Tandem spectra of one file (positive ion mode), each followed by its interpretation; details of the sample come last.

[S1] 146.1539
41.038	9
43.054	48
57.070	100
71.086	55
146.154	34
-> Composition C8H20NO+; not identified further. Class: Organonitrogen compounds. (p = 1.00). Eluted at 3.4 min.
Peaks: m/z 146.154 precursor | m/z 71.086 C5H11+ | m/z 57.070 C4H9+ | m/z 43.054 C3H7+ | m/z 41.038 C3H5+

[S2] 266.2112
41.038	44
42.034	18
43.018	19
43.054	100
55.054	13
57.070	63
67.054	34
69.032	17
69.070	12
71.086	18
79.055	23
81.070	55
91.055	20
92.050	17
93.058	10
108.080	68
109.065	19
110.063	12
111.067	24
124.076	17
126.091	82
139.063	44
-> Likely formula C16H27NO2 ([M+H]+, ion C16H28NO2+). (p = 0.97). Eluted at 5.2 min.
Peaks: m/z 139.063 C7H9NO2+• | m/z 126.091 C7H12NO+ | m/z 124.076 C7H10NO+ | m/z 109.065 C7H9O+ | m/z 108.080 C7H10N+ | m/z 93.058 C6H7N+• | m/z 92.050 C6H6N+ | m/z 91.055 C7H7+ | m/z 81.070 C6H9+ | m/z 79.055 C6H7+ | m/z 71.086 C5H11+ | m/z 69.070 C5H9+ | m/z 69.032 C4H5O+ | m/z 67.054 C5H7+ | m/z 57.070 C4H9+ | m/z 55.054 C4H7+ | m/z 43.054 C3H7+ | m/z 43.018 C2H3O+ | m/z 42.034 C2H4N+ | m/z 41.038 C3H5+

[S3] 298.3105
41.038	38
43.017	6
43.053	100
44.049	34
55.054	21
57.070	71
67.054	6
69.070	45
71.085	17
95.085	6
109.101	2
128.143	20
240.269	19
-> Likely formula C19H39NO ([M+H]+, ion C19H40NO+). (p = 0.94). Eluted at 5.3 min.
Peaks: m/z 240.269 C16H34N+ | m/z 128.143 C8H18N+ | m/z 95.085 C7H11+ | m/z 71.085 C5H11+ | m/z 69.070 C5H9+ | m/z 67.054 C5H7+ | m/z 57.070 C4H9+ | m/z 55.054 C4H7+ | m/z 44.049 C2H6N+ | m/z 43.053 C3H7+ | m/z 43.017 C2H3O+ | m/z 41.038 C3H5+

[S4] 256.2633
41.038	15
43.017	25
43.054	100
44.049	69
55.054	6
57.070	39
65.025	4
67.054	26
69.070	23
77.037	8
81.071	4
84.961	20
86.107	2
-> Likely formula C16H33NO ([M+H]+, ion C16H34NO+). (p = 0.95). Eluted at 4.4 min.
Peaks: m/z 69.070 C5H9+ | m/z 67.054 C5H7+ | m/z 57.070 C4H9+ | m/z 55.054 C4H7+ | m/z 44.049 C2H6N+ | m/z 43.054 C3H7+ | m/z 43.017 C2H3O+ | m/z 41.038 C3H5+

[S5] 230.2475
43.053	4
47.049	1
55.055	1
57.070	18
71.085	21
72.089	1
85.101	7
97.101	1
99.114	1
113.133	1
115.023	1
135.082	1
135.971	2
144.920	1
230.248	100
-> Composition C14H32NO+; not identified further. (p = 1.00). Eluted at 5.1 min.
Peaks: m/z 230.248 precursor | m/z 113.133 C8H17+ | m/z 97.101 C7H13+ | m/z 85.101 C6H13+ | m/z 71.085 C5H11+ | m/z 57.070 C4H9+ | m/z 55.055 C4H7+ | m/z 47.049 C2H7O+ | m/z 43.053 C3H7+

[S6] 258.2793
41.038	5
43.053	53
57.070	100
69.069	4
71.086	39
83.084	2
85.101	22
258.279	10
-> Composition C16H36NO+; not identified further. (p = 0.99). Eluted at 4.7 min.
Peaks: m/z 258.279 precursor | m/z 85.101 C6H13+ | m/z 71.086 C5H11+ | m/z 57.070 C4H9+ | m/z 43.053 C3H7+ | m/z 41.038 C3H5+

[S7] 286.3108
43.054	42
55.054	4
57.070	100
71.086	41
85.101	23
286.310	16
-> Composition C18H40NO+; not identified further. (p = 1.00). Eluted at 4.7 min.
Peaks: m/z 286.310 precursor | m/z 85.101 C6H13+ | m/z 71.086 C5H11+ | m/z 57.070 C4H9+ | m/z 43.054 C3H7+

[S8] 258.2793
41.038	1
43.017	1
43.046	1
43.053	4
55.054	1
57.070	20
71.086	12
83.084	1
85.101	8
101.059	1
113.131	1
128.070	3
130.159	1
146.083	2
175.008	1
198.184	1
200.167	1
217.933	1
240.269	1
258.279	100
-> Composition C16H36NO+; not identified further. (p = 1.00). Eluted at 4.2 min.
Peaks: m/z 258.279 precursor | m/z 240.269 C16H34N+ | m/z 130.159 C8H20N+ | m/z 85.101 C6H13+ | m/z 71.086 C5H11+ | m/z 57.070 C4H9+ | m/z 55.054 C4H7+ | m/z 43.053 C3H7+ | m/z 43.017 C2H3O+

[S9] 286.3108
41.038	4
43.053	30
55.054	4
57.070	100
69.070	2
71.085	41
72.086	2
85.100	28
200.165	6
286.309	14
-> Composition C18H40NO+; not identified further. (p = 1.00). Eluted at 4.0 min.
Peaks: m/z 286.309 precursor | m/z 85.100 C6H13+ | m/z 71.085 C5H11+ | m/z 57.070 C4H9+ | m/z 55.054 C4H7+ | m/z 43.053 C3H7+

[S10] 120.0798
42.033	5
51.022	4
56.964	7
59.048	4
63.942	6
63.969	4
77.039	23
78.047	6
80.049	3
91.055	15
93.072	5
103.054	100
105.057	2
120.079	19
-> Composition C8H10N+; not identified further. (p = 1.00). Eluted at 1.6 min.
Peaks: m/z 103.054 C8H7+ | m/z 91.055 C7H7+ | m/z 77.039 C6H5+ | m/z 51.022 C4H3+ | m/z 42.033 C2H4N+

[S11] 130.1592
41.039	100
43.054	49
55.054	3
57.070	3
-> Composition C8H20N+; not identified further. Class: Organonitrogen compounds. (p = 1.00). Eluted at 3.1 min.
Peaks: m/z 43.054 C3H7+ | m/z 41.039 C3H5+

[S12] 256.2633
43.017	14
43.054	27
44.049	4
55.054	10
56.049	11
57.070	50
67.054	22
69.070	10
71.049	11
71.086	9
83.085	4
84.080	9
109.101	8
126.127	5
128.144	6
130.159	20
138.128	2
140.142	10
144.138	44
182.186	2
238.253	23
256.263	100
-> Likely formula C16H33NO ([M+H]+, ion C16H34NO+). (p = 0.94). Eluted at 4.8 min.
Peaks: m/z 256.263 precursor | m/z 238.253 C16H32N+ | m/z 144.138 C8H18NO+ | m/z 140.142 C9H18N+ | m/z 138.128 C9H16N+ | m/z 130.159 C8H20N+ | m/z 128.144 C8H18N+ | m/z 126.127 C8H16N+ | m/z 109.101 C8H13+ | m/z 84.080 C5H10N+ | m/z 83.085 C6H11+ | m/z 71.086 C5H11+ | m/z 71.049 C4H7O+ | m/z 69.070 C5H9+ | m/z 67.054 C5H7+ | m/z 57.070 C4H9+ | m/z 56.049 C3H6N+ | m/z 55.054 C4H7+ | m/z 44.049 C2H6N+ | m/z 43.054 C3H7+ | m/z 43.017 C2H3O+

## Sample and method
Source: Phaeobacter piscinae
Acquired on: 6540 Q-TOF LC/MS
Genome: PRJNA266107
Time: 72 h
Strain: S26
Genotype: tdaB deletion mutant
Project: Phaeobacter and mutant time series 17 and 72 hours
